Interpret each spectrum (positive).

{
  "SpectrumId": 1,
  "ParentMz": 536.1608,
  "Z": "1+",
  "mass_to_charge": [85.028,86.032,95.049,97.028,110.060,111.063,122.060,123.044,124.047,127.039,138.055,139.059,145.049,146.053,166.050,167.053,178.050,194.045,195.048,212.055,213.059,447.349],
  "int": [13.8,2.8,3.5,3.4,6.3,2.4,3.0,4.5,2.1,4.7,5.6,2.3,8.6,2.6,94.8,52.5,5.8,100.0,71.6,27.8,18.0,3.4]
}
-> C21H30NO15+; most likely C21H29NO15 as [M+H]+. No structure assigned. Likely class: Benzoxazines. (p = 0.95). Elutes at 1.9 min.
Peak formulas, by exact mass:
- m/z 212.055 C9H10NO5+
- m/z 194.045 C9H8NO4+
- m/z 178.050 C9H8NO3+
- m/z 166.050 C8H8NO3+
- m/z 145.049 C6H9O4+
- m/z 138.055 C7H8NO2+
- m/z 127.039 C6H7O3+
- m/z 123.044 C7H7O2+
- m/z 110.060 C6H8NO+
- m/z 85.028 C4H5O2+
Possible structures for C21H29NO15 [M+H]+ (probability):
- 14% DIBOA dihexose, COc1ccc2c(c1)OC(OC1OC(CO)C(O)C(OC3OC(CO)C(O)C(O)C3O)C1O)C(=O)N2O
- 4% COc1ccc2c(c1)OC(OC1OC(CO)C(OC3OC(CO)C(O)C(O)C3O)C(O)C1O)C(=O)N2O (in silico)
- 82% not listed

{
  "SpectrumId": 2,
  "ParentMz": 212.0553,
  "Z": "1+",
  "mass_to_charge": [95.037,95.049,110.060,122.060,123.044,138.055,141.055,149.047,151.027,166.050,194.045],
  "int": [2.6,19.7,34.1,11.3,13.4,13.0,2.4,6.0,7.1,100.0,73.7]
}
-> Composition C9H10NO5+; not identified further. Likely class: Benzoxazines. (p = 1.00). Elutes at 1.9 min.
Peak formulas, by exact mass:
- m/z 194.045 C9H8NO4+ (loss of H2O)
- m/z 166.050 C8H8NO3+ (loss of CH2O2)
- m/z 138.055 C7H8NO2+ (loss of C2H2O3)
- m/z 123.044 C7H7O2+ (loss of C2H3NO3)
- m/z 122.060 C7H8NO+ (loss of C2H2O4)
- m/z 110.060 C6H8NO+ (loss of C3H2O4)
- m/z 95.049 C6H7O+ (loss of C3H3NO4)

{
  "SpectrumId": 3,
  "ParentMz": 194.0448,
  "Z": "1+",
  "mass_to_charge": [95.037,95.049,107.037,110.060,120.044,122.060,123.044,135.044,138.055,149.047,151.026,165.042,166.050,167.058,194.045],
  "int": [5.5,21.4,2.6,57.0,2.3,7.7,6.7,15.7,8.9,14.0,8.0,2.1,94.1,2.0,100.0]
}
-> Composition C9H8NO4+; not identified further. Possibly formed in the source. (p = 1.00). Elutes at 1.9 min.
Peak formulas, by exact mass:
- m/z 194.045 C9H8NO4+ precursor
- m/z 166.050 C8H8NO3+ (loss of CO)
- m/z 149.047 C8H7NO2+•
- m/z 138.055 C7H8NO2+ (loss of C2O2)
- m/z 135.044 C8H7O2+ (loss of CHNO2)
- m/z 123.044 C7H7O2+ (loss of C2HNO2)
- m/z 122.060 C7H8NO+ (loss of C2O3)
- m/z 110.060 C6H8NO+ (loss of C3O3)
- m/z 95.049 C6H7O+ (loss of C3HNO3)

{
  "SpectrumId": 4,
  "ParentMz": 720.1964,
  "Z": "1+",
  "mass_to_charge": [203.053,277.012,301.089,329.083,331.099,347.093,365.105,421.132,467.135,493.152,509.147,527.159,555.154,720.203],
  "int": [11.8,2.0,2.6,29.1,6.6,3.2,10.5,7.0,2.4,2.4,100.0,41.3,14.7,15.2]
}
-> C27H39NNaO20+; most likely C27H39NO20 as [M+Na]+. No structure assigned. (p = 0.94). Elutes at 1.9 min.
Peak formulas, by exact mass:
- m/z 720.203 C27H39NNaO20+ precursor
- m/z 509.147 C18H30NaO15+
- m/z 421.132 C15H26NaO12+
- m/z 365.105 C12H22NaO11+
- m/z 331.099 C12H20NaO9+
- m/z 203.053 C6H12NaO6+

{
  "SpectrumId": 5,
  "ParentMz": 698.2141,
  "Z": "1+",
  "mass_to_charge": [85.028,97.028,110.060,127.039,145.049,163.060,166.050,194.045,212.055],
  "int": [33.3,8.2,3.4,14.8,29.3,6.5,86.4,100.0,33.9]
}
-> Composition C27H40NO20+; not identified further. Likely class: Benzoxazines. (p = 1.00). Elutes at 1.9 min.
Peak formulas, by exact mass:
- m/z 212.055 C9H10NO5+
- m/z 194.045 C9H8NO4+
- m/z 166.050 C8H8NO3+
- m/z 163.060 C6H11O5+
- m/z 145.049 C6H9O4+
- m/z 127.039 C6H7O3+
- m/z 97.028 C5H5O2+
- m/z 85.028 C4H5O2+

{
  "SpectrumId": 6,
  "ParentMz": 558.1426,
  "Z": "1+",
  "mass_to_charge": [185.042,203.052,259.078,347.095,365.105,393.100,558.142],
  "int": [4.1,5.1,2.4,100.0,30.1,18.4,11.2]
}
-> C21H29NNaO15+; most likely C21H29NO15 as [M+Na]+. No structure assigned. (p = 0.97). Elutes at 1.9 min.
Peak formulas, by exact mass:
- m/z 558.142 C21H29NNaO15+ precursor
- m/z 393.100 C13H22NaO12+ (loss of C8H7NO3)
- m/z 365.105 C12H22NaO11+ (loss of C9H7NO4)
- m/z 347.095 C12H20NaO10+
- m/z 203.052 C6H12NaO6+
- m/z 185.042 C6H10NaO5+
Possible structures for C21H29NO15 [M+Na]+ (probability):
- 7% COc1ccc2c(c1)OC(OC1OC(COC3OC(CO)C(O)C(O)C3O)C(O)C(O)C1O)C(=O)N2O (in silico)
- 5% COc1ccc2c(c1)OC(OC1OC(CO)C(OC3OC(CO)C(O)C(O)C3O)C(O)C1O)C(=O)N2O (in silico)
- 88% not listed

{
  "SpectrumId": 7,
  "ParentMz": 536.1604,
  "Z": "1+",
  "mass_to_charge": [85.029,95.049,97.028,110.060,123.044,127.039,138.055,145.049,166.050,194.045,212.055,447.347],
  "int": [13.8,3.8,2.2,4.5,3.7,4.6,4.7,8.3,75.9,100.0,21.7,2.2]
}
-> Composition C21H30NO15+; not identified further. Likely class: Benzoxazines. (p = 1.00). Elutes at 2.0 min.
Peak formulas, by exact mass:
- m/z 212.055 C9H10NO5+
- m/z 194.045 C9H8NO4+
- m/z 166.050 C8H8NO3+
- m/z 145.049 C6H9O4+
- m/z 138.055 C7H8NO2+
- m/z 127.039 C6H7O3+
- m/z 110.060 C6H8NO+
- m/z 85.029 C4H5O2+

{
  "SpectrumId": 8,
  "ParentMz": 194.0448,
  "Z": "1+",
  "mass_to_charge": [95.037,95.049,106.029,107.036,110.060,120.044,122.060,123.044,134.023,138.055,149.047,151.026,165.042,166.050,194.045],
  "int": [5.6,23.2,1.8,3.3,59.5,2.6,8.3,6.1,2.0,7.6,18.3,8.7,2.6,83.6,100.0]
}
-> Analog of Coixol (COc1ccc2[nH]c(=O)oc2c1); mass difference +27.9949, +CO. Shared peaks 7, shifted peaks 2. Formula C9H7NO4, [M+H]+. The scaffold is a hypothesis. Co-elutes with scan 7, which gives this ion as a fragment: possibly formed in the source. Elutes at 2.0 min.
Peak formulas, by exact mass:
- m/z 194.045 C9H8NO4+ precursor
- m/z 166.050 C8H8NO3+ (loss of CO)
- m/z 151.026 C7H5NO3+•
- m/z 138.055 C7H8NO2+ (loss of C2O2)
- m/z 134.023 C7H4NO2+ (loss of C2H4O2)
- m/z 123.044 C7H7O2+ (loss of C2HNO2)
- m/z 122.060 C7H8NO+ (loss of C2O3)
- m/z 110.060 C6H8NO+ (loss of C3O3)
- m/z 106.029 C6H4NO+ (loss of C3H4O3)
- m/z 95.049 C6H7O+ (loss of C3HNO3)

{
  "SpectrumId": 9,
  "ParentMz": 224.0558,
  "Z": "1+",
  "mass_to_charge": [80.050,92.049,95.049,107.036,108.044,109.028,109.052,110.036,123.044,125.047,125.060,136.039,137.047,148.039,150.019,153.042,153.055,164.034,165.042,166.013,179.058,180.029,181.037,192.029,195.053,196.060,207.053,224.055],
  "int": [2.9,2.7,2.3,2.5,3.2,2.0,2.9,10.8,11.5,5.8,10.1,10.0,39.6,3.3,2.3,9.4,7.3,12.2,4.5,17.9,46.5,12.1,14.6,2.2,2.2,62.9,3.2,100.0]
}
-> Composition C10H10NO5+; not identified further. (p = 1.00). Elutes at 2.0 min.
Peak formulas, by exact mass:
- m/z 224.055 C10H10NO5+ precursor
- m/z 196.060 C9H10NO4+ (loss of CO)
- m/z 181.037 C8H7NO4+•
- m/z 180.029 C8H6NO4+ (loss of C2H4O)
- m/z 179.058 C9H9NO3+•
- m/z 166.013 C7H4NO4+ (loss of C3H6O)
- m/z 164.034 C8H6NO3+ (loss of C2H4O2)
- m/z 153.055 C8H9O3+ (loss of C2HNO2)
- m/z 153.042 C7H7NO3+•
- m/z 148.039 C8H6NO2+ (loss of C2H4O3)
- m/z 137.047 C7H7NO2+•
- m/z 136.039 C7H6NO2+ (loss of C3H4O3)
- m/z 125.060 C7H9O2+ (loss of C3HNO3)
- m/z 123.044 C7H7O2+ (loss of C3H3NO3)
- m/z 110.036 C6H6O2+•
- m/z 108.044 C6H6NO+ (loss of C4H4O4)
- m/z 92.049 C6H6N+ (loss of C4H4O5)
- m/z 80.050 C5H6N+ (loss of C5H4O5)

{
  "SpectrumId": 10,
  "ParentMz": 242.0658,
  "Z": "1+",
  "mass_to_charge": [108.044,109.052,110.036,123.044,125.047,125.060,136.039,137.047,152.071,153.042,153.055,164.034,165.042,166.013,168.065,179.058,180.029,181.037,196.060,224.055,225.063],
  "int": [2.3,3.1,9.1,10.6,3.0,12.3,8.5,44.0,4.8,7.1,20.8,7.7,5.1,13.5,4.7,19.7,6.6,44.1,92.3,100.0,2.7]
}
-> Composition C10H12NO6+; not identified further. (p = 1.00). Elutes at 2.0 min.
Peak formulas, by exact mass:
- m/z 224.055 C10H10NO5+ (loss of H2O)
- m/z 196.060 C9H10NO4+ (loss of CH2O2)
- m/z 181.037 C8H7NO4+•
- m/z 180.029 C8H6NO4+ (loss of C2H6O2)
- m/z 179.058 C9H9NO3+•
- m/z 168.065 C8H10NO3+ (loss of C2H2O3)
- m/z 166.013 C7H4NO4+ (loss of C3H8O2)
- m/z 164.034 C8H6NO3+ (loss of C2H6O3)
- m/z 153.055 C8H9O3+ (loss of C2H3NO3)
- m/z 152.071 C8H10NO2+ (loss of C2H2O4)
- m/z 137.047 C7H7NO2+•
- m/z 136.039 C7H6NO2+ (loss of C3H6O4)
- m/z 125.060 C7H9O2+ (loss of C3H3NO4)
- m/z 123.044 C7H7O2+ (loss of C3H5NO4)

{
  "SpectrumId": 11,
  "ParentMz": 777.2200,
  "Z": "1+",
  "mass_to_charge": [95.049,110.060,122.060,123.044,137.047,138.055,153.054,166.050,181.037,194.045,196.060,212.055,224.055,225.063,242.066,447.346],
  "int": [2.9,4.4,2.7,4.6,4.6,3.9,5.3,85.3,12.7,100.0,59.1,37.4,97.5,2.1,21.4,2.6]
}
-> No annotation. Elutes at 2.0 min.

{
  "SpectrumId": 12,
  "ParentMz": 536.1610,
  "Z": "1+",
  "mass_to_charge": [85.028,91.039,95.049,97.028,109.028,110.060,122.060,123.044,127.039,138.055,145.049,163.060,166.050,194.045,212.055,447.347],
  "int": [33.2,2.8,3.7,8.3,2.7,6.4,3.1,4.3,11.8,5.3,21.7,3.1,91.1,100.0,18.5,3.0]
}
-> Composition C21H30NO15+; not identified further. Likely class: Benzoxazines. (p = 1.00). Elutes at 2.1 min.
Peak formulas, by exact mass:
- m/z 212.055 C9H10NO5+
- m/z 194.045 C9H8NO4+
- m/z 166.050 C8H8NO3+
- m/z 145.049 C6H9O4+
- m/z 138.055 C7H8NO2+
- m/z 127.039 C6H7O3+
- m/z 123.044 C7H7O2+
- m/z 110.060 C6H8NO+
- m/z 97.028 C5H5O2+
- m/z 85.028 C4H5O2+

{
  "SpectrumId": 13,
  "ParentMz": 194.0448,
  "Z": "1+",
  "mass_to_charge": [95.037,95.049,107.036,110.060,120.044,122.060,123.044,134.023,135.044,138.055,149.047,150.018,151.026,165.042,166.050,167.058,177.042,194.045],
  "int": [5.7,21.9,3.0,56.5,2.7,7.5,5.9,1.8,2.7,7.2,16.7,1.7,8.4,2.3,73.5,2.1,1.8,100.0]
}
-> Level 3: related to the [M+H]+ ion of Coixol, COc1ccc2[nH]c(=O)oc2c1, with +CO (+27.9949 Da). (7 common, 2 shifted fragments) So [M+H]+ of C9H7NO4. The link is tentative. Possibly an in-source product of scan 11. Elutes at 2.1 min.
Peak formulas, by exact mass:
- m/z 194.045 C9H8NO4+ precursor
- m/z 166.050 C8H8NO3+ (loss of CO)
- m/z 151.026 C7H5NO3+•
- m/z 138.055 C7H8NO2+ (loss of C2O2)
- m/z 134.023 C7H4NO2+ (loss of C2H4O2)
- m/z 123.044 C7H7O2+ (loss of C2HNO2)
- m/z 122.060 C7H8NO+ (loss of C2O3)
- m/z 110.060 C6H8NO+ (loss of C3O3)
- m/z 95.049 C6H7O+ (loss of C3HNO3)

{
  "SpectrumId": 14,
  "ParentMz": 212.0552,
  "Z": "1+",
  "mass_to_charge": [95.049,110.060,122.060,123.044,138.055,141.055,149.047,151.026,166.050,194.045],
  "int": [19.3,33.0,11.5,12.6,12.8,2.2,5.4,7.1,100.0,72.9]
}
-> Composition C9H10NO5+; not identified further. Likely class: Benzoxazines. (p = 1.00). Elutes at 2.1 min.
Peak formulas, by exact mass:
- m/z 194.045 C9H8NO4+ (loss of H2O)
- m/z 166.050 C8H8NO3+ (loss of CH2O2)
- m/z 138.055 C7H8NO2+ (loss of C2H2O3)
- m/z 123.044 C7H7O2+ (loss of C2H3NO3)
- m/z 122.060 C7H8NO+ (loss of C2H2O4)
- m/z 110.060 C6H8NO+ (loss of C3H2O4)
- m/z 95.049 C6H7O+ (loss of C3H3NO4)

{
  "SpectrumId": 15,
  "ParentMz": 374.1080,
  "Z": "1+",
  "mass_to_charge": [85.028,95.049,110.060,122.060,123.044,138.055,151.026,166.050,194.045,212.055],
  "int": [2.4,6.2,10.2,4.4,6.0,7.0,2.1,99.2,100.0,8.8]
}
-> Formula C15H19NO10, ion [M+H]+. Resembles DIMBOA + O-Hex (COc1ccc2c(c1)OC(OC1OC(CO)C(O)C(O)C1O)C(=O)N2O) but not peak for peak; possibly an isomer. (Organooxygen compounds). Elutes at 2.1 min.
Peak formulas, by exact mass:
- m/z 212.055 C9H10NO5+ (loss of C6H10O5)
- m/z 194.045 C9H8NO4+ (loss of C6H12O6)
- m/z 166.050 C8H8NO3+
- m/z 138.055 C7H8NO2+
- m/z 122.060 C7H8NO+
- m/z 110.060 C6H8NO+
- m/z 95.049 C6H7O+
- m/z 85.028 C4H5O2+

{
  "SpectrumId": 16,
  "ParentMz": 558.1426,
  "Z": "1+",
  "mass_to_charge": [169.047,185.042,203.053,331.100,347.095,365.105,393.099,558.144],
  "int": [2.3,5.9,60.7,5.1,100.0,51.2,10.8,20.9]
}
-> C21H29NNaO15+; most likely C21H29NO15 as [M+Na]+. No structure assigned. (p = 0.94). Elutes at 2.1 min.
Peak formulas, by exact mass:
- m/z 558.144 C21H29NNaO15+ precursor
- m/z 393.099 C13H22NaO12+ (loss of C8H7NO3)
- m/z 365.105 C12H22NaO11+ (loss of C9H7NO4)
- m/z 347.095 C12H20NaO10+
- m/z 331.100 C12H20NaO9+
- m/z 203.053 C6H12NaO6+
- m/z 185.042 C6H10NaO5+
Possible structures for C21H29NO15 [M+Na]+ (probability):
- 7% COc1ccc2c(c1)OC(OC1OC(COC3OC(CO)C(O)C(O)C3O)C(O)C(O)C1O)C(=O)N2O (in silico)
- 5% COc1ccc2c(c1)OC(OC1OC(CO)C(OC3OC(CO)C(O)C(O)C3O)C(O)C1O)C(=O)N2O (in silico)
- 88% not listed

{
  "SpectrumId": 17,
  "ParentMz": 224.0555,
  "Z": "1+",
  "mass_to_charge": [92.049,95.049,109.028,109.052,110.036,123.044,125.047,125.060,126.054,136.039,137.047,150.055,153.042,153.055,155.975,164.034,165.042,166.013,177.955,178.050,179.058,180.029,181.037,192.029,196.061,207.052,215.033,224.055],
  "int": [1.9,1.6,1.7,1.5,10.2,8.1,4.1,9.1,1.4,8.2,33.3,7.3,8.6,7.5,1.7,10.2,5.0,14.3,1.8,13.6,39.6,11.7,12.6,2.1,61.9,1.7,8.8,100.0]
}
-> Composition C10H10NO5+; not identified further. (p = 1.00). Elutes at 2.1 min.
Peak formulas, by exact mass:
- m/z 224.055 C10H10NO5+ precursor
- m/z 196.061 C9H10NO4+ (loss of CO)
- m/z 181.037 C8H7NO4+•
- m/z 180.029 C8H6NO4+ (loss of C2H4O)
- m/z 179.058 C9H9NO3+•
- m/z 178.050 C9H8NO3+ (loss of CH2O2)
- m/z 166.013 C7H4NO4+ (loss of C3H6O)
- m/z 164.034 C8H6NO3+ (loss of C2H4O2)
- m/z 153.055 C8H9O3+ (loss of C2HNO2)
- m/z 153.042 C7H7NO3+•
- m/z 150.055 C8H8NO2+ (loss of C2H2O3)
- m/z 137.047 C7H7NO2+•
- m/z 136.039 C7H6NO2+ (loss of C3H4O3)
- m/z 125.060 C7H9O2+ (loss of C3HNO3)
- m/z 123.044 C7H7O2+ (loss of C3H3NO3)
- m/z 110.036 C6H6O2+•

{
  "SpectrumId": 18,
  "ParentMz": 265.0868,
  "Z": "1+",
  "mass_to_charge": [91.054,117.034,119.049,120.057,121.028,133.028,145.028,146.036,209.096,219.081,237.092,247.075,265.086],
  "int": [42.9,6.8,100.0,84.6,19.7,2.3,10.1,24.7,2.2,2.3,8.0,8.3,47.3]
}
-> Composition C17H13O3+; not identified further. (p = 0.98). Elutes at 2.1 min.
Peak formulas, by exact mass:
- m/z 265.086 C17H13O3+ precursor
- m/z 247.075 C17H11O2+ (loss of H2O)
- m/z 237.092 C16H13O2+ (loss of CO)
- m/z 146.036 C9H6O2+•
- m/z 145.028 C9H5O2+ (loss of C8H8O)
- m/z 121.028 C7H5O2+ (loss of C10H8O)
- m/z 120.057 C8H8O+•
- m/z 119.049 C8H7O+ (loss of C9H6O2)
- m/z 117.034 C8H5O+ (loss of C9H8O2)
- m/z 91.054 C7H7+ (loss of C10H6O3)

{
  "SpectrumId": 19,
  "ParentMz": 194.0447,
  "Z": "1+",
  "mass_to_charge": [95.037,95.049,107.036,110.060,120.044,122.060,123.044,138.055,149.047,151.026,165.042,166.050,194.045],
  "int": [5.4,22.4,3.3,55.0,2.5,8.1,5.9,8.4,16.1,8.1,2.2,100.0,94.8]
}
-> Composition C9H8NO4+; not identified further. (p = 1.00). Elutes at 2.2 min.
Peak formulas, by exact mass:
- m/z 194.045 C9H8NO4+ precursor
- m/z 166.050 C8H8NO3+ (loss of CO)
- m/z 149.047 C8H7NO2+•
- m/z 138.055 C7H8NO2+ (loss of C2O2)
- m/z 123.044 C7H7O2+ (loss of C2HNO2)
- m/z 122.060 C7H8NO+ (loss of C2O3)
- m/z 110.060 C6H8NO+ (loss of C3O3)
- m/z 95.049 C6H7O+ (loss of C3HNO3)

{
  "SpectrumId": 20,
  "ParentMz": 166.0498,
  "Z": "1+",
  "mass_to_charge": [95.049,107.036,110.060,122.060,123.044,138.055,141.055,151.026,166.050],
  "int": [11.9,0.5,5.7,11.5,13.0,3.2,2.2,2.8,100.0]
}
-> Formula C8H7NO3, ion [M+H]+. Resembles Coixol (COc1ccc2[nH]c(=O)oc2c1) but not peak for peak; possibly an isomer. Belongs to Organoheterocyclic compounds > Benzoxazoles. Possibly an in-source product of scan 19. Elutes at 2.2 min.
Peak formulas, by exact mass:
- m/z 166.050 C8H8NO3+ precursor
- m/z 151.026 C7H5NO3+•
- m/z 138.055 C7H8NO2+ (loss of CO)
- m/z 123.044 C7H7O2+ (loss of HNCO)
- m/z 122.060 C7H8NO+ (loss of CO2)
- m/z 110.060 C6H8NO+ (loss of C2O2)
- m/z 95.049 C6H7O+ (loss of C2HNO2)

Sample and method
Source: Zea mays, Bacillus subtilis
MS platform: Q-Exactive
Preparation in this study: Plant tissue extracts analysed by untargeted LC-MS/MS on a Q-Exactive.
Run details: time: time point T2; material: sprout
Study: Corn Time Laps II
